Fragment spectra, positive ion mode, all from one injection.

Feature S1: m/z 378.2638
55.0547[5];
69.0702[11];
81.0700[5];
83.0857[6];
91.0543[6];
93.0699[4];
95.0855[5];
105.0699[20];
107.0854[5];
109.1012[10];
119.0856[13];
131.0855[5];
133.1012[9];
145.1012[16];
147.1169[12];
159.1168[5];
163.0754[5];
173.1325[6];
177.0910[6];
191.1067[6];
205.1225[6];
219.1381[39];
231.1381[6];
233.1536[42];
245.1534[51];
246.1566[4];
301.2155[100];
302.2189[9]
C22H36NO4+; most likely C22H32O4 as [M+NH4]+. No structure assigned. Confidence 0.98. It comes off at 289 s.
Peaks: 55.0547 C4H7+ | 69.0702 C5H9+ | 81.0700 C6H9+ | 83.0857 C6H11+ | 91.0543 C7H7+ | 93.0699 C7H9+ | 95.0855 C7H11+ | 105.0699 C8H9+ | 107.0854 C8H11+ | 109.1012 C8H13+ | 119.0856 C9H11+ | 133.1012 C10H13+ | 147.1169 C11H15+ | 159.1168 C12H15+ | 163.0754 C10H11O2+ | 173.1325 C13H17+ | 177.0910 C11H13O2+ | 191.1067 C12H15O2+ | 205.1225 C13H17O2+ | 219.1381 C14H19O2+ | 231.1381 C15H19O2+ | 233.1536 C15H21O2+ | 245.1534 C16H21O2+ | 301.2155 C20H29O2+

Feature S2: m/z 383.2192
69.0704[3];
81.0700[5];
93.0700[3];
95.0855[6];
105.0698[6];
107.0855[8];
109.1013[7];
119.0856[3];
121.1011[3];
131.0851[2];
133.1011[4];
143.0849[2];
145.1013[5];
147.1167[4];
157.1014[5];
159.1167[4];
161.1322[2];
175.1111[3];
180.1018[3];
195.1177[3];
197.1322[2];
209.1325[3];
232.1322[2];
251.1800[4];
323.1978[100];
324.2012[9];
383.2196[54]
C22H32NaO4+; most likely C22H32O4 as [M+Na]+. No structure assigned. Confidence 0.97. It comes off at 290 s.
Peaks: 81.0700 C6H9+ | 95.0855 C7H11+ | 105.0698 C8H9+ | 107.0855 C8H11+ | 109.1013 C8H13+ | 157.1014 C12H13+ | 159.1167 C12H15+ | 251.1800 C19H23+ | 323.1978 C20H28NaO2+ | 383.2196 C22H32NaO4+ (precursor)

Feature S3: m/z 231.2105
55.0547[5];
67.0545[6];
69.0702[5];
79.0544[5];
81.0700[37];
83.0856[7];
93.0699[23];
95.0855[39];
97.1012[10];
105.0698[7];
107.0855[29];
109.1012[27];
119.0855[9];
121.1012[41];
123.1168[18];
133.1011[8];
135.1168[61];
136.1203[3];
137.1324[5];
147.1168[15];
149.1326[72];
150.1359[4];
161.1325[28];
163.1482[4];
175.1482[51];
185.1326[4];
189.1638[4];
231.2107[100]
Composition C17H27+; not identified further. Confidence 1.00. It comes off at 291 s.
Peaks: 55.0547 C4H7+ | 67.0545 C5H7+ | 69.0702 C5H9+ | 79.0544 C6H7+ | 81.0700 C6H9+ | 83.0856 C6H11+ | 93.0699 C7H9+ | 95.0855 C7H11+ | 97.1012 C7H13+ | 105.0698 C8H9+ | 107.0855 C8H11+ | 109.1012 C8H13+ | 119.0855 C9H11+ | 121.1012 C9H13+ | 123.1168 C9H15+ | 133.1011 C10H13+ | 135.1168 C10H15+ | 137.1324 C10H17+ | 147.1168 C11H15+ | 149.1326 C11H17+ | 161.1325 C12H17+ | 163.1482 C12H19+ | 175.1482 C13H19+ | 189.1638 C14H21+ | 231.2107 C17H27+ (precursor)

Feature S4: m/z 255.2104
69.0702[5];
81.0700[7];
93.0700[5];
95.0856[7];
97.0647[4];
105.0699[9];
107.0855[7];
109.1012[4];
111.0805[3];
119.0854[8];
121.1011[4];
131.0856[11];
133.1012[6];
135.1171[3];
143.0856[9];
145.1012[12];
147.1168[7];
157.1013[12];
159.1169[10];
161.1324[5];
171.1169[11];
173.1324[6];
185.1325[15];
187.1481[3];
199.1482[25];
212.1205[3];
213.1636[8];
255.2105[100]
Composition C19H27+; not identified further. Confidence 0.99. It comes off at 291 s.
Peaks: 69.0702 C5H9+ | 81.0700 C6H9+ | 93.0700 C7H9+ | 95.0856 C7H11+ | 105.0699 C8H9+ | 107.0855 C8H11+ | 109.1012 C8H13+ | 119.0854 C9H11+ | 121.1011 C9H13+ | 133.1012 C10H13+ | 135.1171 C10H15+ | 143.0856 C11H11+ | 147.1168 C11H15+ | 157.1013 C12H13+ | 159.1169 C12H15+ | 161.1324 C12H17+ | 171.1169 C13H15+ | 173.1324 C13H17+ | 185.1325 C14H17+ | 187.1481 C14H19+ | 199.1482 C15H19+ | 213.1636 C16H21+ | 255.2105 C19H27+ (precursor)

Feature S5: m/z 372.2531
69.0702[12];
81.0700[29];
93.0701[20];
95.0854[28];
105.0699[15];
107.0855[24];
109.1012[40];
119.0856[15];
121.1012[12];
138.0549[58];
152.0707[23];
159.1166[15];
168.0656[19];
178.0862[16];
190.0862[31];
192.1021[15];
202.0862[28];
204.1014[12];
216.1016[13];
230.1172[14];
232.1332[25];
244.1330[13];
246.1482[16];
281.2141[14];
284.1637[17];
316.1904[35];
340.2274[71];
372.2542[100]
C23H34NO3+; most likely C23H33NO3 as [M+H]+. No structure assigned. Confidence 0.92. It comes off at 291 s.
Peaks: 69.0702 C5H9+ | 81.0700 C6H9+ | 93.0701 C7H9+ | 95.0854 C7H11+ | 105.0699 C8H9+ | 107.0855 C8H11+ | 109.1012 C8H13+ | 119.0856 C9H11+ | 121.1012 C9H13+ | 138.0549 C7H8NO2+ | 152.0707 C8H10NO2+ | 159.1166 C12H15+ | 168.0656 C8H10NO3+ | 178.0862 C10H12NO2+ | 190.0862 C11H12NO2+ | 192.1021 C11H14NO2+ | 202.0862 C12H12NO2+ | 204.1014 C12H14NO2+ | 216.1016 C13H14NO2+ | 230.1172 C14H16NO2+ | 232.1332 C14H18NO2+ | 244.1330 C15H18NO2+ | 246.1482 C15H20NO2+ | 281.2141 C20H27N+• | 284.1637 C18H22NO2+ | 316.1904 C19H26NO3+ | 340.2274 C22H30NO2+ | 372.2542 C23H34NO3+ (precursor)

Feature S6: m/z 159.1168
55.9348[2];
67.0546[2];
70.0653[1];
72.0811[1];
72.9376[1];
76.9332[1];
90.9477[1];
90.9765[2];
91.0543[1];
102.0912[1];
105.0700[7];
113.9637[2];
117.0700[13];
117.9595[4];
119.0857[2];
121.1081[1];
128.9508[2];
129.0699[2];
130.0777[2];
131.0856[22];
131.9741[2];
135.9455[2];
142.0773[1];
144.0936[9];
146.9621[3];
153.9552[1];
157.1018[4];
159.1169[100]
Composition C12H15+; not identified further. Confidence 1.00. It comes off at 292 s.
Structure candidates for C12H16O [M+H-H2O]+, most likely first: 4,6-dimethyl-1,2,3,4-tetrahydronaphthalen-1-ol, Cc1ccc2c(c1)C(C)CCC2O 0.09 | 1,6-dimethyl-3,4-dihydro-2H-naphthalen-1-ol, Cc1ccc2c(c1)CCCC2(C)O 0.09 | 4,5-dimethyl-1,2,3,4-tetrahydronaphthalen-1-ol, Cc1cccc2c1C(C)CCC2O 0.05 | 2,2,5-trimethyl-1,3-dihydroinden-1-ol, Cc1ccc2c(c1)CC(C)(C)C2O 0.03 | none of these 0.74
Peaks: 67.0546 C5H7+ | 91.0543 C7H7+ | 105.0700 C8H9+ | 117.0700 C9H9+ | 119.0857 C9H11+ | 129.0699 C10H9+ | 144.0936 C11H12+• | 159.1169 C12H15+ (precursor)

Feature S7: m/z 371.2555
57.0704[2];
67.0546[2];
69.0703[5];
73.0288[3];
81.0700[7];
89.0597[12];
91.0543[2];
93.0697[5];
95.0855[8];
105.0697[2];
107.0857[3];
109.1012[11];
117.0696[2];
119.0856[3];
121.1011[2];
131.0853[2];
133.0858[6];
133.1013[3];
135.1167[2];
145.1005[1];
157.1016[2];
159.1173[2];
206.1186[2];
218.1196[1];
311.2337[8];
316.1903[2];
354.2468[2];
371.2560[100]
C22H36NaO3+; most likely C22H36O3 as [M+Na]+. No structure assigned. Confidence 0.98. It comes off at 297 s.
Peaks: 57.0704 C4H9+ | 67.0546 C5H7+ | 69.0703 C5H9+ | 73.0288 C3H5O2+ | 81.0700 C6H9+ | 91.0543 C7H7+ | 93.0697 C7H9+ | 95.0855 C7H11+ | 105.0697 C8H9+ | 107.0857 C8H11+ | 109.1012 C8H13+ | 117.0696 C9H9+ | 119.0856 C9H11+ | 121.1011 C9H13+ | 133.1013 C10H13+ | 135.1167 C10H15+ | 157.1016 C12H13+ | 159.1173 C12H15+ | 311.2337 C20H32NaO+ | 371.2560 C22H36NaO3+ (precursor)

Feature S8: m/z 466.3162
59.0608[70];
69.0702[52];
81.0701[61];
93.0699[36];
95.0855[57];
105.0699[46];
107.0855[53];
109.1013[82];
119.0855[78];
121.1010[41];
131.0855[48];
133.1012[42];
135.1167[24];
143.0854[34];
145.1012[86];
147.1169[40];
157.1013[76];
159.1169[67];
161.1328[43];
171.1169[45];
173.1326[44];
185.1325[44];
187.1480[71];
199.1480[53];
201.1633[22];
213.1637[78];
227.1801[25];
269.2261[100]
C26H44NO6+; most likely C26H40O6 as [M+NH4]+. No structure assigned. Likely class: Prenol lipids. Confidence 0.99. It comes off at 299 s.
Peaks: 69.0702 C5H9+ | 81.0701 C6H9+ | 93.0699 C7H9+ | 95.0855 C7H11+ | 105.0699 C8H9+ | 107.0855 C8H11+ | 109.1013 C8H13+ | 119.0855 C9H11+ | 121.1010 C9H13+ | 133.1012 C10H13+ | 135.1167 C10H15+ | 143.0854 C11H11+ | 147.1169 C11H15+ | 157.1013 C12H13+ | 159.1169 C12H15+ | 161.1328 C12H17+ | 171.1169 C13H15+ | 173.1326 C13H17+ | 185.1325 C14H17+ | 187.1480 C14H19+ | 199.1480 C15H19+ | 201.1633 C15H21+ | 213.1637 C16H21+ | 227.1801 C17H23+ | 269.2261 C20H29+

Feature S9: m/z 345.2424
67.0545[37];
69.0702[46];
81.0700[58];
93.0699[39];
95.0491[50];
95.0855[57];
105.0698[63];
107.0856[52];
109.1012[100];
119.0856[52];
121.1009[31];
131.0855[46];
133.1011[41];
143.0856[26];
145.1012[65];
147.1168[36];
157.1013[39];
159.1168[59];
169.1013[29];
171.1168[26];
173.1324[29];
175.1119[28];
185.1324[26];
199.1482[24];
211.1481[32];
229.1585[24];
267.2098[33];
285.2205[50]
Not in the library, but it fragments like Pregnenolone acetate (CC(=O)OC1CCC2(C)C(=CCC3C2CCC2(C)C(C(C)=O)CCC32)C1) offset by -14.0157 = -CH2. So [M+H]+ of C22H32O3. Reads as one CH2 fewer (demethylated form or lower homolog). The scaffold is a hypothesis. It comes off at 300 s.
Peaks: 67.0545 C5H7+ | 69.0702 C5H9+ | 81.0700 C6H9+ | 93.0699 C7H9+ | 95.0855 C7H11+ | 105.0698 C8H9+ | 107.0856 C8H11+ | 109.1012 C8H13+ | 119.0856 C9H11+ | 121.1009 C9H13+ | 133.1011 C10H13+ | 143.0856 C11H11+ | 147.1168 C11H15+ | 157.1013 C12H13+ | 159.1168 C12H15+ | 169.1013 C13H13+ | 171.1168 C13H15+ | 173.1324 C13H17+ | 175.1119 C12H15O+ | 185.1324 C14H17+ | 199.1482 C15H19+ | 211.1481 C16H19+ | 267.2098 C20H27+ | 285.2205 C20H29O+

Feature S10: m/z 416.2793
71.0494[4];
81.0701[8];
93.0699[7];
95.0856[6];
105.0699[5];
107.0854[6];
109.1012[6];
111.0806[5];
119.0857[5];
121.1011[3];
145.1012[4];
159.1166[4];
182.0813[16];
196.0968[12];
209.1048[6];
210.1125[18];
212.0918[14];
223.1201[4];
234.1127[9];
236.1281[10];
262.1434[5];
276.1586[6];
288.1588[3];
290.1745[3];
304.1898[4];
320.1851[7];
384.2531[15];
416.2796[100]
Ion formula probably C25H38NO4+. Confidence 0.79. It comes off at 300 s.
Peaks: 71.0494 C4H7O+ | 81.0701 C6H9+ | 93.0699 C7H9+ | 95.0856 C7H11+ | 105.0699 C8H9+ | 107.0854 C8H11+ | 109.1012 C8H13+ | 111.0806 C7H11O+ | 119.0857 C9H11+ | 121.1011 C9H13+ | 159.1166 C12H15+ | 182.0813 C9H12NO3+ | 196.0968 C10H14NO3+ | 209.1048 C11H15NO3+• | 210.1125 C11H16NO3+ | 212.0918 C10H14NO4+ | 223.1201 C12H17NO3+• | 234.1127 C13H16NO3+ | 236.1281 C13H18NO3+ | 262.1434 C15H20NO3+ | 276.1586 C16H22NO3+ | 288.1588 C17H22NO3+ | 290.1745 C17H24NO3+ | 304.1898 C18H26NO3+ | 320.1851 C18H26NO4+ | 384.2531 C24H34NO3+ | 416.2796 C25H38NO4+ (precursor)

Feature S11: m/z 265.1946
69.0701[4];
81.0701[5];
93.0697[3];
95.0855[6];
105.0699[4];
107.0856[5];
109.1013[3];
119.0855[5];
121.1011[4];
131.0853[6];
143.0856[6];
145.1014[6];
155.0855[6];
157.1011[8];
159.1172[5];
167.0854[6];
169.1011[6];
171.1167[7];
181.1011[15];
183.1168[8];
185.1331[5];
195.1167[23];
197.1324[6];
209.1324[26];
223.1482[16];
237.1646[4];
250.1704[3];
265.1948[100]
Composition C20H25+; not identified further. Confidence 0.99. It comes off at 300 s.
Peaks: 69.0701 C5H9+ | 81.0701 C6H9+ | 93.0697 C7H9+ | 95.0855 C7H11+ | 105.0699 C8H9+ | 107.0856 C8H11+ | 109.1013 C8H13+ | 119.0855 C9H11+ | 121.1011 C9H13+ | 143.0856 C11H11+ | 155.0855 C12H11+ | 157.1011 C12H13+ | 159.1172 C12H15+ | 167.0854 C13H11+ | 169.1011 C13H13+ | 171.1167 C13H15+ | 181.1011 C14H13+ | 183.1168 C14H15+ | 185.1331 C14H17+ | 195.1167 C15H15+ | 197.1324 C15H17+ | 209.1324 C16H17+ | 223.1482 C17H19+ | 237.1646 C18H21+ | 265.1948 C20H25+ (precursor)

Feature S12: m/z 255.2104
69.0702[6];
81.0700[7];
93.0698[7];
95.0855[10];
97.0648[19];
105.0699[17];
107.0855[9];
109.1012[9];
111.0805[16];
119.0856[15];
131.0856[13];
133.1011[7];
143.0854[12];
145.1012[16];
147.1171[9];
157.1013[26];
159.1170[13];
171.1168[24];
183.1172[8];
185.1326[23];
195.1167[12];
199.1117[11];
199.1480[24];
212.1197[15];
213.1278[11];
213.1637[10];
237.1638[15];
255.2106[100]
Composition C19H27+; not identified further. Confidence 0.99. It comes off at 302 s.
Peaks: 69.0702 C5H9+ | 81.0700 C6H9+ | 93.0698 C7H9+ | 95.0855 C7H11+ | 105.0699 C8H9+ | 107.0855 C8H11+ | 109.1012 C8H13+ | 119.0856 C9H11+ | 133.1011 C10H13+ | 143.0854 C11H11+ | 147.1171 C11H15+ | 157.1013 C12H13+ | 159.1170 C12H15+ | 171.1168 C13H15+ | 183.1172 C14H15+ | 185.1326 C14H17+ | 199.1480 C15H19+ | 213.1637 C16H21+ | 255.2106 C19H27+ (precursor)

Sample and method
Source given for the study: environmental samples
MS platform: Q Exactive
Preparation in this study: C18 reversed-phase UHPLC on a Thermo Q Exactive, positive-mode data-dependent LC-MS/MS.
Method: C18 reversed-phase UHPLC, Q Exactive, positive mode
Study: EMP 500 Metabolomics
Accession: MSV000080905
